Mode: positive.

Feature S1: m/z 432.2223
Dominant (above 50% of base peak): m/z 235.133 [C14H19O3+ (C6H15NO6 lost)]
Major (20-50%): m/z 175.112 [C12H15O+]
Minor (5-20%): m/z 89.060 [C4H9O2+], 131.085 [C10H11+], 133.086, 133.101, 157.101 [C12H13+], 236.136, 295.153 [C16H23O5+ (C4H11NO4 lost)]
Trace (below 5%): m/z 105.070 [C8H9+], 117.070 [C9H9+], 142.078
Assignment: Likely formula C20H30O9 ([M+NH4]+, ion C20H34NO9+). RT = 4.4 min

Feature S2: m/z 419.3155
Dominant (above 50% of base peak): m/z 253.195, 401.305 [C26H41O3+ (H2O lost)]
Major (20-50%): m/z 81.070, 93.070, 95.086 [C7H11+], 107.086 [C8H11+], 119.086 [C9H11+], 133.101, 145.086, 145.101 [C11H13+], 147.117 [C11H15+], 159.117 [C12H15+], 213.164 [C16H21+], 227.179 [C17H23+ (C9H20O4 lost)]
Assignment: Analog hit: a known compound | CC(CCC(O)CCO)C1CCC2C3C(O)CC4CC(O)CCC4(C)C3CC(O)C12C | [M+H-2H2O]+ | delta +15.9949 | +O. That gives C26H43O4+. Treat the relationship as a lead only. RT = 4.4 min

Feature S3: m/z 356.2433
Dominant (above 50% of base peak): m/z 135.117 [C10H15+], 356.243 [C19H34NO5+ (precursor)]
Major (20-50%): m/z 85.028 [C4H5O2+], 93.070 [C7H9+], 107.086 [C8H11+], 153.127 [C10H17O+]
Minor (5-20%): m/z 60.081 [C3H10N+], 67.055 [C5H7+], 71.049 [C4H7O+], 79.054 [C6H7+], 81.070 [C6H9+], 95.085 [C7H11+], 109.101 [C8H13+], 159.117 [C12H15+ (C7H19NO5 lost)]
Assignment: acylcarnitine; CAR 12:2;O; C19H33NO5; [M+H]+. RT = 4.3 min

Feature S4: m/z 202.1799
Dominant (above 50% of base peak): m/z 174.185 [C10H24NO+ (CO lost)], 202.180 [C11H24NO2+ (precursor)]
Major (20-50%): m/z 184.169 [C11H22NO+ (H2O lost)]
Minor (5-20%): m/z 57.070 [C4H9+ (C7H15NO2 lost)], 62.060 [C2H8NO+ (C9H16O lost)], 71.086 [C5H11+ (C6H13NO2 lost)], 72.045 [C3H6NO+ (C8H18O lost)], 156.175 [C10H22N+ (CH2O2 lost)]
Trace (below 5%): m/z 175.189
Assignment: Likely formula C11H23NO2 ([M+H]+, ion C11H24NO2+). Likely class: Carboxylic acids and derivatives. RT = 4.5 min.
Chance of each structure for C11H23NO2 [M+H]+: CCCCCCCCN(C=O)CCO (in silico) (19%); none of these (81%)

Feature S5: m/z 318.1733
Dominant (above 50% of base peak): m/z 69.070 [C5H9+], 81.070 [C6H9+], 88.039 [C3H6NO2+], 95.086 [C7H11+], 161.133 [C12H17+ (C3H11NO4S lost)], 169.105 [C10H17S+ (C5H11NO4 lost)], 229.126 [C12H21O2S+ (C3H7NO2 lost)]
Major (20-50%): m/z 119.086 [C9H11+ (C6H17NO4S lost)], 122.027 [C3H8NO2S+ (C12H20O2 lost)], 127.021 [C6H7OS+ (C9H21NO3 lost)], 135.117 [C10H15+ (C5H13NO4S lost)], 137.133 [C10H17+ (C5H11NO4S lost)], 145.032 [C6H9O2S+ (C9H19NO2 lost)], 211.115 [C12H19OS+ (C3H9NO3 lost)]
Assignment: Composition C15H28NO4S+; not identified further. Likely class: Carboxylic acids and derivatives. RT = 4.4 min

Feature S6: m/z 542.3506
Dominant (above 50% of base peak): m/z 89.060
Major (20-50%): m/z 73.029 [C3H5O2+], 81.070 [C6H9+], 87.044 [C4H7O2+], 95.086 [C7H11+], 107.086 [C8H11+], 109.101 [C8H13+], 121.101 [C9H13+], 122.027 [C3H8NO2S+], 133.086, 135.117 [C10H15+], 159.117 [C12H15+], 253.195 [C19H25+]
Minor (5-20%): m/z 105.070 [C8H9+]
Assignment: Likely formula C29H51NO6S ([M+H]+, ion C29H52NO6S+). Likely class: Steroids and steroid derivatives. RT = 4.5 min

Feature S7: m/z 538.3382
Dominant (above 50% of base peak): m/z 89.060, 148.060 [C5H10NO4+], 337.252, 484.305 [C29H42NO5+ (3 H2O lost)]
Major (20-50%): m/z 73.029, 81.070 [C6H9+], 87.044, 102.055 [C4H8NO2+], 122.027, 130.050 [C5H8NO3+], 133.086, 209.133 [C16H17+], 227.144 [C16H19O+], 319.242
Assignment: Level 3: C29H47NO8 | [M+H]+ | Glu-CA or isomer | CC(CCC(=O)NC(CCC(=O)O)C(=O)O)C1CCC2C3C(O)CC4CC(O)CCC4(C)C3CC(O)C12C Ambiguous: Glu-aMCA (CC(CCC(=O)NC(CCC(=O)O)C(=O)O)C1CCC2C3C(O)C(O)C4CC(O)CCC4(C)C3CCC12C) fits too. RT = 4.4 min

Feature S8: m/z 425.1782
Dominant (above 50% of base peak): m/z 305.136 [C15H22NaO5+ (C4H8O4 lost)], 365.156 [C17H26NaO7+ (C2H4O2 lost)], 425.178 [C19H30NaO9+ (precursor)]
Major (20-50%): m/z 145.101 [C11H13+], 163.112 [C11H15O+]
Minor (5-20%): m/z 59.050 [C3H7O+], 81.070 [C6H9+], 93.070 [C7H9+], 105.070 [C8H9+], 107.085 [C8H11+], 121.101 [C9H13+], 223.133 [C13H19O3+], 365.192, 366.160
Assignment: Likely formula C19H30O9 ([M+Na]+, ion C19H30NaO9+). RT = 4.3 min.
Chance of each structure for C19H30O9 [M+Na]+: CCC(OC(C)=O)C(C)C1OC(OC(C)=O)(C(=O)OC)CC(OC(C)=O)C1C (7%); CC(=O)OCC(OC(C)=O)C(OC(C)=O)C1OC(C)(C)CC(OC(C)=O)C1C (5%); CCC(OC(C)=O)C(OC(C)=O)C1OC(C)(C(=O)OC)CC(OC(C)=O)C1C (4%); CCC(OC(C)=O)C(OC(C)=O)C1OC(OC(C)=O)(C(=O)OC)CC(C)C1C (4%); none of these (80%)

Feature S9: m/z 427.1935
Dominant (above 50% of base peak): m/z 367.172 [C17H28NaO7+ (C2H4O2 lost)], 427.193 [C19H32NaO9+ (precursor)]
Major (20-50%): m/z 83.049 [C5H7O+], 119.085 [C9H11+], 121.101 [C9H13+], 147.117 [C11H15+], 165.127 [C11H17O+], 307.151 [C15H24NaO5+ (C4H8O4 lost)]
Minor (5-20%): m/z 79.054 [C6H7+], 81.070 [C6H9+], 91.054 [C7H7+], 93.070 [C7H9+], 105.070 [C8H9+], 107.085 [C8H11+]
Assignment: Likely formula C19H32O9 ([M+Na]+, ion C19H32NaO9+). Likely class: Carboxylic acids and derivatives. RT = 4.3 min

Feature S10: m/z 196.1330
Dominant (above 50% of base peak): m/z 94.065 [C6H8N+ (C5H10O2 lost)], 150.128 [C10H16N+ (CH2O2 lost)], 196.133 [C11H18NO2+ (precursor)]
Major (20-50%): m/z 89.060
Minor (5-20%): m/z 69.070 [C5H9+ (C6H9NO2 lost)], 70.065 [C4H8N+ (C7H10O2 lost)], 82.065 [C5H8N+ (C6H10O2 lost)], 108.081 [C7H10N+ (C4H8O2 lost)], 113.964, 133.086, 136.076 [C8H10NO+ (C3H8O lost)], 140.070 [C7H10NO2+ (C4H8 lost)], 150.091 [C9H12NO+ (C2H6O lost)], 168.102 [C9H14NO2+ (C2H4 lost)]
Assignment: Composition C11H18NO2+; not identified further. RT = 4.3 min

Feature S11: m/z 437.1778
Dominant (above 50% of base peak): m/z 235.133 [C14H19O3+], 299.138, 377.157 [C18H26NaO7+ (C2H4O2 lost)]
Major (20-50%): m/z 175.112 [C12H15O+], 317.136 [C16H22NaO5+ (C4H8O4 lost)], 437.179 [C20H30NaO9+ (precursor)]
Minor (5-20%): m/z 91.054 [C7H7+], 119.085 [C9H11+], 131.086 [C10H11+], 133.101, 157.101 [C12H13+], 281.128, 300.142, 378.161
Assignment: Likely formula C20H30O9 ([M+Na]+, ion C20H30NaO9+). Likely class: Carboxylic acids and derivatives. RT = 4.4 min

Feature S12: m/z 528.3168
Dominant (above 50% of base peak): m/z 281.226 [C21H29+], 299.236 [C21H31O+]
Minor (5-20%): m/z 85.028 [C4H5O2+], 85.065 [C5H9O+], 111.080 [C7H11O+], 141.018 [C6H5O4+], 147.117 [C11H15+], 162.112 [C7H16NO3+], 253.195 [C19H25+], 255.211 [C19H27+], 282.229, 300.240, 317.247 [C21H33O2+], 335.258 [C21H35O3+ (C6H11NO6 lost)]
Assignment: Likely formula C27H42O9 ([M+NH4]+, ion C27H46NO9+). Likely class: Steroids and steroid derivatives. RT = 4.3 min

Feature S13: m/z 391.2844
Dominant (above 50% of base peak): m/z 355.263 [C24H35O2+ (2 H2O lost)]
Major (20-50%): m/z 159.117 [C12H15+]
Minor (5-20%): m/z 81.070 [C6H9+], 121.101 [C9H13+], 133.101, 145.101 [C11H13+], 147.117 [C11H15+], 149.023 [C8H5O3+], 161.133 [C12H17+], 173.132 [C13H17+], 199.148 [C15H19+ (C9H20O4 lost)], 337.252 [C24H33O+ (3 H2O lost)], 356.267, 373.274 [C24H37O3+ (H2O lost)]
Assignment: Likely formula C24H38O4 ([M+H]+, ion C24H39O4+). RT = 4.4 min.
Chance of each structure for C24H38O4 [M+H]+: CC(CCC(=O)O)C1CCC2C3CC(=O)C4CC(O)CCC4(C)C3CCC12C (9%); 3beta,7beta-Dihydroxychol-5-en-24-oic Acid, CC(CCC(=O)O)C1CCC2C3C(O)C=C4CC(O)CCC4(C)C3CCC12C (5%); none of these (86%)

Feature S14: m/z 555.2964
Dominant (above 50% of base peak): m/z 457.329 [C27H46NaO4+ (H2O4S lost)]
Major (20-50%): m/z 475.339 [C27H48NaO5+ (SO3 lost)]
Minor (5-20%): m/z 89.060, 133.086, 142.939, 458.332
Trace (below 5%): m/z 299.138
Assignment: Likely formula C27H48O8S ([M+Na]+, ion C27H48NaO8S+). Likely class: Steroids and steroid derivatives. RT = 4.3 min

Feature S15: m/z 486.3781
Dominant (above 50% of base peak): m/z 397.310 [C27H41O2+ (H11NO4 lost)], 415.321 [C27H43O3+ (H9NO3 lost)]
Major (20-50%): m/z 89.060, 159.102 [C8H15O3+], 253.195 [C19H25+], 379.299, 433.332 [C27H45O4+ (2 H2O + NH3 lost)]
Minor (5-20%): m/z 81.070 [C6H9+], 93.070 [C7H9+], 95.086 [C7H11+], 107.086 [C8H11+], 131.071 [C6H11O3+], 159.117 [C12H15+], 281.226
Assignment: Likely formula C27H48O6 ([M+NH4]+, ion C27H52NO6+). RT = 4.5 min

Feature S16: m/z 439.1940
Dominant (above 50% of base peak): m/z 379.173 [C18H28NaO7+ (C2H4O2 lost)], 439.193 [C20H32NaO9+ (precursor)]
Major (20-50%): m/z 319.151 [C16H24NaO5+ (C4H8O4 lost)]
Minor (5-20%): m/z 93.070 [C7H9+], 95.085 [C7H11+], 105.070 [C8H9+], 107.085 [C8H11+], 119.086 [C9H11+], 123.080 [C8H11O+], 133.101, 135.117 [C10H15+], 159.117 [C12H15+], 177.127 [C12H17O+], 380.175
Assignment: Likely formula C20H32O9 ([M+Na]+, ion C20H32NaO9+). Likely class: Carboxylic acids and derivatives. RT = 4.5 min

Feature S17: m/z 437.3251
Dominant (above 50% of base peak): m/z 95.085 [C7H11+], 213.164 [C16H21+], 365.283 [C26H37O+ (H8O4 lost)], 383.294 [C26H39O2+ (3 H2O lost)], 401.304 [C26H41O3+ (2 H2O lost)]
Major (20-50%): m/z 81.070 [C6H9+], 109.101 [C8H13+], 113.096 [C7H13O+], 119.086 [C9H11+], 147.117 [C11H15+], 159.117 [C12H15+], 199.148 [C15H19+], 231.174 [C16H23O+], 347.274 [C26H35+ (H10O5 lost)]
Assignment: Likely formula C26H44O5 ([M+H]+, ion C26H45O5+). Likely class: Steroids and steroid derivatives. RT = 4.5 min

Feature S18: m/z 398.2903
Dominant (above 50% of base peak): m/z 85.028 [C4H5O2+], 398.290 [C22H40NO5+ (precursor)]
Major (20-50%): m/z 60.081 [C3H10N+], 81.070 [C6H9+], 95.085 [C7H11+], 109.101 [C8H13+], 121.101 [C9H13+], 380.279 [C22H38NO4+ (H2O lost)]
Minor (5-20%): m/z 73.065 [C4H9O+], 107.085 [C8H11+], 123.117 [C9H15+], 135.117 [C10H15+], 201.163 [C15H21+ (C7H19NO5 lost)], 321.206 [C19H29O4+ (C3H11NO lost)]
Assignment: [M+H]+ of CAR 15:2;O, C22H39NO5 (rule-based lipid annotation). RT = 4.4 min

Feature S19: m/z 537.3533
Dominant (above 50% of base peak): m/z 129.066 [C5H9N2O2+], 130.050 [C5H8NO3+], 147.076 [C5H11N2O3+], 337.252, 483.321 [C29H43N2O4+ (3 H2O lost)]
Major (20-50%): m/z 319.242
Minor (5-20%): m/z 83.060 [C4H7N2+], 84.044 [C4H6NO+], 89.060, 101.071 [C4H9N2O+], 209.132 [C16H17+], 213.164 [C16H21+], 227.143 [C16H19O+], 501.332 [C29H45N2O5+ (2 H2O lost)]
Assignment: [M+H]+, C29H48N2O7, CC(CCC(=O)NC(CCC(N)=O)C(=O)O)C1CCC2C3C(O)CC4CC(O)CCC4(C)C3CC(O)C12C, Gln-CA [level 2]. RT = 4.3 min

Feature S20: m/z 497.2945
Dominant (above 50% of base peak): m/z 381.315, 399.326 [C27H43O2+ (H2O4S lost)]
Major (20-50%): m/z 81.070 [C6H9+], 89.060, 109.101 [C8H13+], 145.101 [C11H13+], 159.117 [C12H15+], 417.336 [C27H45O3+ (SO3 lost)]
Minor (5-20%): m/z 95.086 [C7H11+], 107.086 [C8H11+], 119.086 [C9H11+], 133.101, 147.117 [C11H15+], 253.195 [C19H25+]
Assignment: Composition C27H45O6S+; not identified further. Likely class: Steroids and steroid derivatives. RT = 4.5 min

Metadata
Species: Homo sapiens
Instrument: Q Exactive
Study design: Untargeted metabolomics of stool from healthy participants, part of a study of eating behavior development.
Method: C18 RP-UHPLC, Q Exactive, positive mode
Extract: ethanol-water (9:1)
Clinical group: healthy
Material: stool
Dataset: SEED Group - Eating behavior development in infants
